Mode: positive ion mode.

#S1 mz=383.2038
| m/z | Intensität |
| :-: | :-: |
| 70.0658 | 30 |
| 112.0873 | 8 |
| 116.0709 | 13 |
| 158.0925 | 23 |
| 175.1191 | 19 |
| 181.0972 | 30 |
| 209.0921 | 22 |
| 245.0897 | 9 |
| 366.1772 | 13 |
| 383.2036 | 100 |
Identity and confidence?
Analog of Pyroglutamylisoleucylarginine (CCC(C)C(NC(=O)C1CCC(=O)N1)C(=O)NC(CCCN=C(N)N)C(=O)O); mass difference -16.0313, -CH4. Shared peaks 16, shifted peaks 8. Ion C16H27N6O5+, neutral C16H26N6O5. The formula is firmer than the structure. RT = 2.1 min.
Peak assignments: m/z 383.2036 C16H27N6O5+ (precursor); m/z 366.1772 C16H24N5O5+ loss of NH3; m/z 209.0921 C10H13N2O3+; m/z 181.0972 C9H13N2O2+; m/z 175.1191 C6H15N4O2+; m/z 158.0925 C6H12N3O2+; m/z 116.0709 C5H10NO2+; m/z 112.0873 C5H10N3+; m/z 70.0658 C4H8N+

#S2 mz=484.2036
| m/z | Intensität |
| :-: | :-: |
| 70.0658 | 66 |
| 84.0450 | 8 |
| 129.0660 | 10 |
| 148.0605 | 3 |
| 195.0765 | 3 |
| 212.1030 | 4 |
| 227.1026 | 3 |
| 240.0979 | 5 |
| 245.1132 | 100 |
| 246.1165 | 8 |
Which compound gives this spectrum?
The ion is C20H30N5O9+. Estimated probability 1.00. RT = 2.5 min.
Peak assignments: m/z 245.1132 C10H17N2O5+; m/z 240.0979 C10H14N3O4+; m/z 212.1030 C9H14N3O3+; m/z 129.0660 C5H9N2O2+; m/z 84.0450 C4H6NO+; m/z 70.0658 C4H8N+

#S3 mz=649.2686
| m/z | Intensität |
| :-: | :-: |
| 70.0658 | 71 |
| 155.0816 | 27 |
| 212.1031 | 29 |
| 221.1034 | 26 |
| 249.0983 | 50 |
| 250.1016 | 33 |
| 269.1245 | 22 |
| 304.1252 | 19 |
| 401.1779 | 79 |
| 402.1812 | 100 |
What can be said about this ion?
Likely formula C26H36N10O10 ([M+H]+, ion C26H37N10O10+). Estimated probability 0.93. RT = 1.9 min.
Peak assignments: m/z 212.1031 C9H14N3O3+; m/z 155.0816 C7H11N2O2+; m/z 70.0658 C4H8N+
Chance of each structure for C26H36N10O10 [M+H]+: 0.14 O=C(O)CNC(=O)CNC(=O)CNC(=O)CNC(=O)CNC(=O)C1CCCN1C(=O)C(Cc1cnc[nH]1)NC(=O)C1CCC(=O)N1 (in silico); 0.86 none of these

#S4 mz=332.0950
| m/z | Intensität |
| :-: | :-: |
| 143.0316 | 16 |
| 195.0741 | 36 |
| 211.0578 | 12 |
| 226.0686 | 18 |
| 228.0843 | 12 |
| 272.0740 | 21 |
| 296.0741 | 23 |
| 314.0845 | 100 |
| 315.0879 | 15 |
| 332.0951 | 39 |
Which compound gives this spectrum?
Level 2: N-acetylneuraminate | C11H19NO9 | [M+Na]+ | CC(=O)NC1C(O)CC(O)(C(=O)O)OC1C(O)C(O)CO. RT = 1.4 min.
Peak assignments: m/z 332.0951 C11H19NNaO9+ (precursor); m/z 314.0845 C11H17NNaO8+ loss of H2O; m/z 272.0740 C9H15NNaO7+ loss of C2H4O2; m/z 228.0843 C8H15NNaO5+; m/z 226.0686 C8H13NNaO5+; m/z 211.0578 C8H12NaO5+; m/z 143.0316 C4H8NaO4+

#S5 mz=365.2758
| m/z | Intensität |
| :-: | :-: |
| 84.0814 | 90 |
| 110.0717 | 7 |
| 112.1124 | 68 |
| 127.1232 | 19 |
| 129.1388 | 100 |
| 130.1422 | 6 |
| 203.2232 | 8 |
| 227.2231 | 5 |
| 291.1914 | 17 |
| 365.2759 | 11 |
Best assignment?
Likely formula C16H36N4O5 ([M+H]+, ion C16H37N4O5+). Estimated probability 0.98. RT = 1.3 min.
Peak assignments: m/z 365.2759 C16H37N4O5+ (precursor); m/z 291.1914 C13H27N2O5+ loss of C3H10N2; m/z 227.2231 C12H27N4+; m/z 203.2232 C10H27N4+; m/z 129.1388 C7H17N2+; m/z 127.1232 C7H15N2+; m/z 112.1124 C7H14N+; m/z 110.0717 C5H8N3+; m/z 84.0814 C5H10N+

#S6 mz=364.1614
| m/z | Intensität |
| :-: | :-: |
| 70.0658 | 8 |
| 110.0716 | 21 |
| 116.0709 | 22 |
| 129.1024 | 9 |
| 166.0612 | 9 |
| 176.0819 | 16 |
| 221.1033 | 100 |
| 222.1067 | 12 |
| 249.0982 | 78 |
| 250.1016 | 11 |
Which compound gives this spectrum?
Level 2: Pglu-his-pro | C16H21N5O5 | [M+H]+ | O=C1CCC(C(=O)NC(Cc2cnc[nH]2)C(=O)N2CCCC2C(=O)O)N1. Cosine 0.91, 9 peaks. RT = 2.4 min.
Peak assignments: m/z 249.0982 C11H13N4O3+; m/z 221.1033 C10H13N4O2+ (*C(Cc1cnc[nH]1)NC(=O)C1CCC(=O)N1); m/z 176.0819 C9H10N3O+; m/z 166.0612 C7H8N3O2+; m/z 116.0709 C5H10NO2+; m/z 110.0716 C5H8N3+ histidine immonium; m/z 70.0658 C4H8N+ pyrrolinium (proline/pyrrolidine immonium)

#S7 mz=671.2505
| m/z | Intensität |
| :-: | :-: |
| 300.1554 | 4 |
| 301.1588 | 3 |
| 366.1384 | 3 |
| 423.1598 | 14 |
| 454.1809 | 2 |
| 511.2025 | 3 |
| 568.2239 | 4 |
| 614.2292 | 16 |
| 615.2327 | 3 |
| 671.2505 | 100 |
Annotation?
Likely formula C26H36N10O10 ([M+Na]+, ion C26H36N10NaO10+). Likely class: Polypeptides. This ion alone may not settle the call. Estimated probability 0.90. RT = 1.9 min.
Peak assignments: m/z 671.2505 C26H36N10NaO10+ (precursor); m/z 614.2292 C24H33N9NaO9+ loss of C2H3NO; m/z 568.2239 C23H31N9NaO7+

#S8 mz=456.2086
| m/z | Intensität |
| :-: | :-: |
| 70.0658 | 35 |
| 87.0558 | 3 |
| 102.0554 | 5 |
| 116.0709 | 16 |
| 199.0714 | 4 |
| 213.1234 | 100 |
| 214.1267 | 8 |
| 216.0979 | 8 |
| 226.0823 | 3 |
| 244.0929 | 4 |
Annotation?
The ion is C19H30N5O8+. Estimated probability 0.98. RT = 2.1 min.
Peak assignments: m/z 216.0979 C8H14N3O4+; m/z 213.1234 C10H17N2O3+; m/z 116.0709 C5H10NO2+; m/z 102.0554 C4H8NO2+; m/z 70.0658 C4H8N+

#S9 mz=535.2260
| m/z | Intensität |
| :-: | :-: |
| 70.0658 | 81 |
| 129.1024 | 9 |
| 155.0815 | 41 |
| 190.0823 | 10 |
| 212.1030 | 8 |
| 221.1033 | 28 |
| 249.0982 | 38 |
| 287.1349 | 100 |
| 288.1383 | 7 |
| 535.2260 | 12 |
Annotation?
Likely formula C22H30N8O8 ([M+H]+, ion C22H31N8O8+). Estimated probability 0.99. RT = 1.9 min.
Peak assignments: m/z 535.2260 C22H31N8O8+ (precursor); m/z 212.1030 C9H14N3O3+; m/z 190.0823 C6H12N3O4+; m/z 155.0815 C7H11N2O2+; m/z 129.1024 C6H13N2O+; m/z 70.0658 C4H8N+
Chance of each structure for C22H30N8O8 [M+H]+: 0.12 O=C(O)CNC(=O)CNC(=O)CNC(=O)C1CCCN1C(=O)C(Cc1cnc[nH]1)NC(=O)C1CCC(=O)N1 (in silico); 0.88 none of these

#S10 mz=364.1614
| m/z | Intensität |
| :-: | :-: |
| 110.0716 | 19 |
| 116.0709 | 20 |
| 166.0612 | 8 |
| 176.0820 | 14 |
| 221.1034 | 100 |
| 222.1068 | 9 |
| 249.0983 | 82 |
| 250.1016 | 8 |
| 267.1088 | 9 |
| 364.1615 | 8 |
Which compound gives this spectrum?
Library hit: Pglu-his-pro; C16H21N5O5; [M+H]+; C1CC(C(=O)O)N(C(=O)C(Cc2cnc[nH]2)NC(=O)C2CCC(=O)N2)C1. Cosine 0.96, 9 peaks. RT = 2.0 min.
Peak assignments: m/z 364.1615 C16H22N5O5+ (precursor); m/z 267.1088 C11H15N4O4+ loss of C5H7NO; m/z 249.0983 C11H13N4O3+; m/z 221.1034 C10H13N4O2+ (*C(Cc1cnc[nH]1)NC(=O)C1CCC(=O)N1); m/z 176.0820 C9H10N3O+; m/z 166.0612 C7H8N3O2+; m/z 116.0709 C5H10NO2+; m/z 110.0716 C5H8N3+ histidine immonium

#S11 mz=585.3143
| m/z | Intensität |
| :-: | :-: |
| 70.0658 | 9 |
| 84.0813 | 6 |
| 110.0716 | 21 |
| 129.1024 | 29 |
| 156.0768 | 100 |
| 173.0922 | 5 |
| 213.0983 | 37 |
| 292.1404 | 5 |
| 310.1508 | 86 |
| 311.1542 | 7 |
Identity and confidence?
Likely formula C28H40N8O6 ([M+H]+, ion C28H41N8O6+). Estimated probability 0.99. RT = 2.3 min.
Peak assignments: m/z 292.1404 C13H18N5O3+; m/z 213.0983 C8H13N4O3+; m/z 173.0922 C7H13N2O3+; m/z 156.0768 C6H10N3O2+; m/z 129.1024 C6H13N2O+; m/z 110.0716 C5H8N3+; m/z 84.0813 C5H10N+; m/z 70.0658 C4H8N+
Chance of each structure for C28H40N8O6 [M+H]+: 0.18 NCCCCC(NC(=O)C(N)Cc1ccccc1)C(=O)N1CCCC1C(=O)NCC(=O)NC(Cc1cnc[nH]1)C(=O)O (in silico); 0.82 none of these

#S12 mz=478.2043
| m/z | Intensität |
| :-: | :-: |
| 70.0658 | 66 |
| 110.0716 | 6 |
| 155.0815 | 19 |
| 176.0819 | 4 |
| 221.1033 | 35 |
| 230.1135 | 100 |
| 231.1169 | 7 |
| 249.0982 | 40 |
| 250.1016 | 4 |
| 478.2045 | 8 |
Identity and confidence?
The ion is C20H28N7O7+. Estimated probability 1.00. RT = 1.9 min.
Peak assignments: m/z 478.2045 C20H28N7O7+ (precursor); m/z 230.1135 C9H16N3O4+; m/z 155.0815 C7H11N2O2+; m/z 110.0716 C5H8N3+; m/z 70.0658 C4H8N+

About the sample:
Species: Vipera
Instrument: Q Exactive HF
Preparation in this study: Venom samples analysed native or reduced with TCEP; top-down LC-MS/MS on Q Exactive HF.
Material: venom
Treatment: reduced with TCEP
Title: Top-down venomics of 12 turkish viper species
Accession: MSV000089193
